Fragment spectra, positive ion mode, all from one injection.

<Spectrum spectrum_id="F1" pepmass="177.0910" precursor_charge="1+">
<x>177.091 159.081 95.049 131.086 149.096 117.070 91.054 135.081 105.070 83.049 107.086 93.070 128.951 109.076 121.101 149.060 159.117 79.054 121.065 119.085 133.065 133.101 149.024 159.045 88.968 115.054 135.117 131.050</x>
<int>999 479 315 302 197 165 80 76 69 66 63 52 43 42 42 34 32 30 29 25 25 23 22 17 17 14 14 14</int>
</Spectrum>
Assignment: Ion formula C11H13O2+; adduct and structure open. It comes off at 5.0 min.
Peaks:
177.091: C11H13O2+ (precursor)
159.081: C11H11O+
149.096: C10H13O+
149.060: C9H9O2+
135.081: C9H11O+
133.101: C10H13+
133.065: C9H9O+
131.086: C10H11+
121.065: C8H9O+
119.085: C9H11+
117.070: C9H9+
107.086: C8H11+
105.070: C8H9+
95.049: C6H7O+
93.070: C7H9+
91.054: C7H7+
83.049: C5H7O+
79.054: C6H7+

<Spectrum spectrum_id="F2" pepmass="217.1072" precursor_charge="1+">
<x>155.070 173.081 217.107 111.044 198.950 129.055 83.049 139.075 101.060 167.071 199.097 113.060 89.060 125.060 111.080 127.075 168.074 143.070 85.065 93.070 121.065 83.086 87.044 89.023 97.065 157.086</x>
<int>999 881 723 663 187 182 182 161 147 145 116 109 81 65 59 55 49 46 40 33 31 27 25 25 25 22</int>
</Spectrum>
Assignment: Ion formula C10H17O5+; adduct and structure open. It comes off at 5.0 min.
Peaks:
217.107: C10H17O5+ (precursor)
199.097: C10H15O4+
173.081: C8H13O4+
167.071: C9H11O3+
155.070: C8H11O3+
143.070: C7H11O3+
139.075: C8H11O2+
129.055: C6H9O3+
127.075: C7H11O2+
125.060: C7H9O2+
113.060: C6H9O2+
111.080: C7H11O+
111.044: C6H7O2+
101.060: C5H9O2+
89.060: C4H9O2+
85.065: C5H9O+
83.049: C5H7O+

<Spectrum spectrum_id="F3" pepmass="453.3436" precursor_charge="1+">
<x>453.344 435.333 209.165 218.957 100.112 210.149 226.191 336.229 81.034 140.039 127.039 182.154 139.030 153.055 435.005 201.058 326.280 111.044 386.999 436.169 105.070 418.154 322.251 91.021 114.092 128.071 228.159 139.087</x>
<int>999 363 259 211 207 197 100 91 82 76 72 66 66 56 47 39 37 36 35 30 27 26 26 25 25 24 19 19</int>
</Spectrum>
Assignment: Ion formula C24H45N4O4+; adduct and structure open. It comes off at 5.0 min.
Peaks:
453.344: C24H45N4O4+ (precursor)
435.333: C24H43N4O3+
336.229: C18H30N3O3+
326.280: C18H36N3O2+
228.159: C12H22NO3+
226.191: C12H24N3O+
210.149: C12H20NO2+
209.165: C12H21N2O+
182.154: C11H20NO+
153.055: C8H9O3+
139.087: C7H11N2O+
128.071: C6H10NO2+
127.039: C6H7O3+
114.092: C6H12NO+
111.044: C6H7O2+
105.070: C8H9+
100.112: C6H14N+
81.034: C5H5O+

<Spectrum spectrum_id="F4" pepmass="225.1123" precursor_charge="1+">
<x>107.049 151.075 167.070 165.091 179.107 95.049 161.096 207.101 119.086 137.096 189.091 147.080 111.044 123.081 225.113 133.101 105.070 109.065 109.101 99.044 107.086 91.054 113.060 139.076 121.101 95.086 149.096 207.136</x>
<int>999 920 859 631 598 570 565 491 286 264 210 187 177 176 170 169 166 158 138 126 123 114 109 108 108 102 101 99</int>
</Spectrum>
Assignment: Ion formula C12H17O4+; adduct and structure open. It comes off at 5.0 min.
Peaks:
225.113: C12H17O4+ (precursor)
207.101: C12H15O3+
189.091: C12H13O2+
179.107: C11H15O2+
167.070: C9H11O3+
165.091: C10H13O2+
161.096: C11H13O+
151.075: C9H11O2+
149.096: C10H13O+
147.080: C10H11O+
139.076: C8H11O2+
137.096: C9H13O+
133.101: C10H13+
123.081: C8H11O+
119.086: C9H11+
113.060: C6H9O2+
111.044: C6H7O2+
109.101: C8H13+
109.065: C7H9O+
107.086: C8H11+
107.049: C7H7O+
105.070: C8H9+
99.044: C5H7O2+
95.086: C7H11+
95.049: C6H7O+
91.054: C7H7+

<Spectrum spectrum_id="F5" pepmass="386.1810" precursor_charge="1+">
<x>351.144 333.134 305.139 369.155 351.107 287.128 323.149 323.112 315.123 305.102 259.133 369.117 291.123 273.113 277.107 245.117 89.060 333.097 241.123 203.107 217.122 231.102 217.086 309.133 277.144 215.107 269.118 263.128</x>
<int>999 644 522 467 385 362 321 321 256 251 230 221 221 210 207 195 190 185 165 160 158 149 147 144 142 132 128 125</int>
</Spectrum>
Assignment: Ion C18H28NO8+, likely [M+NH4]+ of C18H24O8; structure open. It comes off at 5.0 min.
Peaks:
369.155: C18H25O8+
351.144: C18H23O7+
333.134: C18H21O6+
323.149: C17H23O6+
323.112: C16H19O7+
315.123: C18H19O5+
309.133: C16H21O6+
305.139: C17H21O5+
305.102: C16H17O6+
291.123: C16H19O5+
287.128: C17H19O4+
277.144: C16H21O4+
277.107: C15H17O5+
273.113: C16H17O4+
269.118: C17H17O3+
263.128: C15H19O4+
259.133: C16H19O3+
245.117: C15H17O3+
241.123: C16H17O2+
217.122: C14H17O2+
203.107: C13H15O2+
89.060: C4H9O2+

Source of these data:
Source given for the study: environmental samples
Preparation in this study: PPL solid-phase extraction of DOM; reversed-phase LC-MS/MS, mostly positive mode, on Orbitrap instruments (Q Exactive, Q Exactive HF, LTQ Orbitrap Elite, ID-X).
This injection: method: laboratory 1; extract: PPL solid-phase extraction; material: algae extract 45% in marine DOM
Study: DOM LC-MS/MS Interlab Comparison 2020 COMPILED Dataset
